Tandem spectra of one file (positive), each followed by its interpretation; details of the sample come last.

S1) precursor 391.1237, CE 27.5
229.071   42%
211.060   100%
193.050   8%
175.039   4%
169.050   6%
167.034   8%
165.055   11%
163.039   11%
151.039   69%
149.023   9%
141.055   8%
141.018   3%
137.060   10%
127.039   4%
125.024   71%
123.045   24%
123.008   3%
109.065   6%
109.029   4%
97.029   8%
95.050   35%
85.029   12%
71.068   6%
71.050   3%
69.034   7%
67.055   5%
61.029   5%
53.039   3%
C16H23O11+; most likely C16H22O11 as [M+H]+. No structure assigned. Class: Organooxygen compounds. Estimated probability 0.97.
Fragment ions: 229.071 C10H13O6+ | 211.060 C10H11O5+ | 193.050 C10H9O4+ | 169.050 C8H9O4+ | 167.034 C8H7O4+ | 165.055 C9H9O3+ | 163.039 C9H7O3+ | 151.039 C8H7O3+ | 149.023 C8H5O3+ | 141.055 C7H9O3+ | 137.060 C8H9O2+ | 125.024 C6H5O3+ | 123.045 C7H7O2+ | 109.065 C7H9O+ | 97.029 C5H5O2+ | 95.050 C6H7O+ | 85.029 C4H5O2+ | 69.034 C4H5O+ | 67.055 C5H7+ | 61.029 C2H5O2+

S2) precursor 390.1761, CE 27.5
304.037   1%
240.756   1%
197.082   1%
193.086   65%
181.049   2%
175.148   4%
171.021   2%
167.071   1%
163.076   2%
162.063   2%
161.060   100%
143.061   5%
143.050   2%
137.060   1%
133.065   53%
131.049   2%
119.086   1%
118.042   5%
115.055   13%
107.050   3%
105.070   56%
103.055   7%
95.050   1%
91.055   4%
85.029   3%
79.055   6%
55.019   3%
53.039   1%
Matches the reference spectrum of Syringin. Formula C17H24O9, ion [M+NH4]+, structure COc1cc(C=CCO)cc(OC)c1OC1OC(CO)C(O)C(O)C1O. Regioisomers cannot be ruled out by MS2. Class: Organic oxygen compounds / Organooxygen compounds.
Fragment ions: 193.086 C11H13O3+ | 167.071 C9H11O3+ | 161.060 C10H9O2+ | 133.065 C9H9O+ | 131.049 C9H7O+ | 115.055 C9H7+ | 107.050 C7H7O+ | 105.070 C8H9+ | 103.055 C8H7+ | 91.055 C7H7+ | 85.029 C4H5O2+ | 79.055 C6H7+

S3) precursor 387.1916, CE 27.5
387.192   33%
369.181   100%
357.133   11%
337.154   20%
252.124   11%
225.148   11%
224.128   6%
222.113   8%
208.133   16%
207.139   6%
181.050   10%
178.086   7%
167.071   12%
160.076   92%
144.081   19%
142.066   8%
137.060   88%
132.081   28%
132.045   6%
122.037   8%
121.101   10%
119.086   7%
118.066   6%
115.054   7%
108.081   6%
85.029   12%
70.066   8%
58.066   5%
C21H27N2O5+; most likely C21H26N2O5 as [M+H]+. No structure assigned. Estimated probability 0.98.
Fragment ions: 387.192 C21H27N2O5+ precursor | 369.181 C21H25N2O4+ (H2O lost) | 337.154 C20H21N2O3+ (CH6O2 lost) | 252.124 C13H18NO4+ | 225.148 C13H21O3+ | 224.128 C12H18NO3+ | 222.113 C12H16NO3+ | 208.133 C12H18NO2+ | 207.139 C13H19O2+ | 181.050 C9H9O4+ | 178.086 C10H12NO2+ | 167.071 C9H11O3+ | 160.076 C10H10NO+ | 144.081 C10H10N+ | 142.066 C10H8N+ | 137.060 C8H9O2+ | 132.081 C9H10N+ | 132.045 C8H6NO+ | 121.101 C9H13+ | 119.086 C9H11+ | 118.066 C8H8N+ | 115.054 C9H7+ | 108.081 C7H10N+ | 85.029 C4H5O2+ | 70.066 C4H8N+ | 58.066 C3H8N+

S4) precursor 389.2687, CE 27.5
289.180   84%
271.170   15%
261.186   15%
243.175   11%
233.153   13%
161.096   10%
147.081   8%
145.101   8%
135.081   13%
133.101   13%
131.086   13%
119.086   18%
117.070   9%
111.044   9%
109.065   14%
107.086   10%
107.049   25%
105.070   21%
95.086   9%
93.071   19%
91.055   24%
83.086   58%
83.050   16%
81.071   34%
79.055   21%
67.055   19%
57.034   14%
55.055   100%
Ion formula C24H37O4+; adduct and structure open. Estimated probability 0.99.
Fragment ions: 289.180 C18H25O3+ | 271.170 C18H23O2+ | 261.186 C17H25O2+ | 243.175 C17H23O+ | 233.153 C15H21O2+ | 161.096 C11H13O+ | 147.081 C10H11O+ | 145.101 C11H13+ | 135.081 C9H11O+ | 133.101 C10H13+ | 131.086 C10H11+ | 119.086 C9H11+ | 117.070 C9H9+ | 111.044 C6H7O2+ | 109.065 C7H9O+ | 107.086 C8H11+ | 107.049 C7H7O+ | 105.070 C8H9+ | 95.086 C7H11+ | 93.071 C7H9+ | 91.055 C7H7+ | 83.086 C6H11+ | 83.050 C5H7O+ | 81.071 C6H9+ | 79.055 C6H7+ | 67.055 C5H7+ | 57.034 C3H5O+ | 55.055 C4H7+

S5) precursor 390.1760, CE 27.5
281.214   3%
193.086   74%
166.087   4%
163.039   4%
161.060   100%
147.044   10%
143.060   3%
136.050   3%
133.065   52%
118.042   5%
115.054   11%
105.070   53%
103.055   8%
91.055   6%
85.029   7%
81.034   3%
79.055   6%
Level 3: C17H24O9 | [M+NH4]+ | Syringin or isomer | C1(O)C(CO)OC(Oc2c(OC)cc(C=CCO)cc2OC)C(O)C1O. Compound class: Organic oxygen compounds / Organooxygen compounds.
Fragment ions: 193.086 C11H13O3+ | 161.060 C10H9O2+ | 147.044 C9H7O2+ | 133.065 C9H9O+ | 115.054 C9H7+ | 105.070 C8H9+ | 103.055 C8H7+ | 91.055 C7H7+ | 85.029 C4H5O2+ | 79.055 C6H7+

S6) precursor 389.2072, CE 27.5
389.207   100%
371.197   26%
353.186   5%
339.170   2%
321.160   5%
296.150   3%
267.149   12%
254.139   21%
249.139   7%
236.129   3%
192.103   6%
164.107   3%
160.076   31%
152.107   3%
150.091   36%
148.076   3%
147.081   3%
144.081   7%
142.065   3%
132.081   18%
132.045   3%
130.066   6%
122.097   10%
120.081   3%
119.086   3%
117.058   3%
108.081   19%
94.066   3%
C21H29N2O5+; most likely C21H28N2O5 as [M+H]+. No structure assigned. Estimated probability 0.75.
Fragment ions: 389.207 C21H29N2O5+ precursor | 371.197 C21H27N2O4+ (H2O lost) | 353.186 C21H25N2O3+ (2 H2O lost) | 339.170 C20H23N2O3+ (CH6O2 lost) | 321.160 C20H21N2O2+ (CH8O3 lost) | 296.150 C15H22NO5+ (C6H7N lost) | 267.149 C17H19N2O+ | 254.139 C13H20NO4+ | 236.129 C13H18NO3+ | 192.103 C11H14NO2+ | 164.107 C10H14NO+ | 160.076 C10H10NO+ | 152.107 C9H14NO+ | 150.091 C9H12NO+ | 148.076 C9H10NO+ | 147.081 C10H11O+ | 144.081 C10H10N+ | 142.065 C10H8N+ | 132.081 C9H10N+ | 132.045 C8H6NO+ | 130.066 C9H8N+ | 122.097 C8H12N+ | 120.081 C8H10N+ | 119.086 C9H11+ | 108.081 C7H10N+ | 94.066 C6H8N+

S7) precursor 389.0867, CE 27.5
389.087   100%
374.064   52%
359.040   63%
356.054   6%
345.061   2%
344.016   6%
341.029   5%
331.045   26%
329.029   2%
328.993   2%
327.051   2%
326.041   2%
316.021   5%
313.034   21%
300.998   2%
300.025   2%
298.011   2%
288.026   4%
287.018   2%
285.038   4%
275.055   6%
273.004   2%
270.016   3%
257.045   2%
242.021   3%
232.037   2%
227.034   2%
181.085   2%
C19H17O9+; most likely C19H16O9 as [M+H]+. No structure assigned. Estimated probability 0.98.
Ranked candidates for C19H16O9 [M+H]+: 0.10 COc1cc2c(=O)oc3c(OC)c(OC)c(OC)c4c(=O)oc(c1OC)c2c34 | 0.90 other
Fragment ions: 389.087 C19H17O9+ precursor | 374.064 C18H14O9+• | 359.040 C17H11O9+ (C2H6 lost) | 341.029 C17H9O8+ (C2H8O lost) | 331.045 C16H11O8+ (C3H6O lost) | 313.034 C16H9O7+ (C3H8O2 lost) | 275.055 C14H11O6+

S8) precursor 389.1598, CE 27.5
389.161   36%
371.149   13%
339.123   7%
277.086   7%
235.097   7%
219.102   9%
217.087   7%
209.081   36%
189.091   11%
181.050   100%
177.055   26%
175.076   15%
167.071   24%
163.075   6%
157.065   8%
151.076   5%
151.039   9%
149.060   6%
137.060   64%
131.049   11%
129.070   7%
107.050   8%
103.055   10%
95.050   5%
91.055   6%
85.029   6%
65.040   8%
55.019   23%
Ion formula C21H25O7+; adduct and structure open. Class: Furanoid lignans. Estimated probability 1.00.
Fragment ions: 389.161 C21H25O7+ precursor | 371.149 C21H23O6+ (H2O lost) | 339.123 C20H19O5+ (CH6O2 lost) | 277.086 C18H13O3+ | 235.097 C13H15O4+ | 219.102 C13H15O3+ | 217.087 C13H13O3+ | 209.081 C11H13O4+ | 189.091 C12H13O2+ | 181.050 C9H9O4+ | 177.055 C10H9O3+ | 175.076 C11H11O2+ | 167.071 C9H11O3+ | 163.075 C10H11O2+ | 157.065 C11H9O+ | 151.076 C9H11O2+ | 151.039 C8H7O3+ | 149.060 C9H9O2+ | 137.060 C8H9O2+ | 131.049 C9H7O+ | 129.070 C10H9+ | 107.050 C7H7O+ | 103.055 C8H7+ | 95.050 C6H7O+ | 91.055 C7H7+ | 85.029 C4H5O2+ | 65.040 C5H5+ | 55.019 C3H3O+

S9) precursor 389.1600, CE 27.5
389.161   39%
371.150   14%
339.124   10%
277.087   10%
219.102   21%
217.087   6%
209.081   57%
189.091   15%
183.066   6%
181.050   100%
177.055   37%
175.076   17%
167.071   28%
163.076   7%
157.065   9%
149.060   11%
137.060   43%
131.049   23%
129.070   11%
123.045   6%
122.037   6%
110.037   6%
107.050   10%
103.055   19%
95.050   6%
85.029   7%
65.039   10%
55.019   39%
Ion formula C21H25O7+; adduct and structure open. Class: Furanoid lignans. Estimated probability 1.00.
Fragment ions: 389.161 C21H25O7+ precursor | 371.150 C21H23O6+ (H2O lost) | 339.124 C20H19O5+ (CH6O2 lost) | 277.087 C18H13O3+ | 219.102 C13H15O3+ | 217.087 C13H13O3+ | 209.081 C11H13O4+ | 189.091 C12H13O2+ | 183.066 C9H11O4+ | 181.050 C9H9O4+ | 177.055 C10H9O3+ | 175.076 C11H11O2+ | 167.071 C9H11O3+ | 163.076 C10H11O2+ | 157.065 C11H9O+ | 149.060 C9H9O2+ | 137.060 C8H9O2+ | 131.049 C9H7O+ | 129.070 C10H9+ | 123.045 C7H7O2+ | 107.050 C7H7O+ | 103.055 C8H7+ | 95.050 C6H7O+ | 85.029 C4H5O2+ | 65.039 C5H5+ | 55.019 C3H3O+

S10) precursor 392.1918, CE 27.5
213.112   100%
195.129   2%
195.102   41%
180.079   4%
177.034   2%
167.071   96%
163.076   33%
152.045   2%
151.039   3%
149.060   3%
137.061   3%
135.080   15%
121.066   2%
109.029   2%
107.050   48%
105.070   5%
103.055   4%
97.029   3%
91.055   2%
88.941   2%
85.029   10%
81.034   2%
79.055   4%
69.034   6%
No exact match. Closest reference: Dihydroconiferin, COc1cc(CCCO)ccc1OC1OC(CO)C(O)C(O)C1O ([M+NH4]+ 362.1809), shifted by +30.0106 (+CH2O). Ion C17H30NO9+, neutral C17H26O9. The scaffold is a hypothesis.
Fragment ions: 213.112 C11H17O4+ | 195.102 C11H15O3+ | 167.071 C9H11O3+ | 163.076 C10H11O2+ | 137.061 C8H9O2+ | 135.080 C9H11O+ | 105.070 C8H9+ | 103.055 C8H7+ | 97.029 C5H5O2+ | 85.029 C4H5O2+ | 81.034 C5H5O+

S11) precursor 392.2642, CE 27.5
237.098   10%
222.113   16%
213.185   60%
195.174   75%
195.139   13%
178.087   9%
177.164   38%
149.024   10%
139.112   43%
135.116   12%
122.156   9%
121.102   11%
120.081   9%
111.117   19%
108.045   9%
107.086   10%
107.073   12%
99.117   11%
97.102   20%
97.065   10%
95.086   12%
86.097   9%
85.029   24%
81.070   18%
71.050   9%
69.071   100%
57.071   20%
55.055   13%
C19H38NO7+; most likely C19H34O7 as [M+NH4]+. No structure assigned. Estimated probability 0.98.
Fragment ions: 237.098 C9H17O7+ | 213.185 C13H25O2+ | 195.174 C13H23O+ | 178.087 C10H12NO2+ | 177.164 C13H21+ | 149.024 C8H5O3+ | 139.112 C9H15O+ | 135.116 C10H15+ | 121.102 C9H13+ | 111.117 C8H15+ | 107.086 C8H11+ | 99.117 C7H15+ | 97.102 C7H13+ | 97.065 C6H9O+ | 95.086 C7H11+ | 85.029 C4H5O2+ | 81.070 C6H9+ | 71.050 C4H7O+ | 69.071 C5H9+ | 57.071 C4H9+ | 55.055 C4H7+

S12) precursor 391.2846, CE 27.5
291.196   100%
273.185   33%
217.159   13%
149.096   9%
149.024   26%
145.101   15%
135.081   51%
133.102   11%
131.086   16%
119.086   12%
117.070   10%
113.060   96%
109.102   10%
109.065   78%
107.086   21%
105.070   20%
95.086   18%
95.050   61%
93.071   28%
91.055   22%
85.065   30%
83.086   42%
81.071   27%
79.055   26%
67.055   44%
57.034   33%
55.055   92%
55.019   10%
Ion formula C24H39O4+; adduct and structure open. Estimated probability 1.00.
Fragment ions: 291.196 C18H27O3+ | 273.185 C18H25O2+ | 217.159 C15H21O+ | 149.096 C10H13O+ | 149.024 C8H5O3+ | 145.101 C11H13+ | 135.081 C9H11O+ | 133.102 C10H13+ | 131.086 C10H11+ | 119.086 C9H11+ | 117.070 C9H9+ | 113.060 C6H9O2+ | 109.102 C8H13+ | 109.065 C7H9O+ | 107.086 C8H11+ | 105.070 C8H9+ | 95.086 C7H11+ | 95.050 C6H7O+ | 93.071 C7H9+ | 91.055 C7H7+ | 85.065 C5H9O+ | 83.086 C6H11+ | 81.071 C6H9+ | 79.055 C6H7+ | 67.055 C5H7+ | 57.034 C3H5O+ | 55.055 C4H7+ | 55.019 C3H3O+

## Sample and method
Source given for the study: Nyssa sinensis
Mass spectrometer: Q Exactive
Project: Reference metabolome of Nyssa sinensis, several tissues, redundant spectra removed
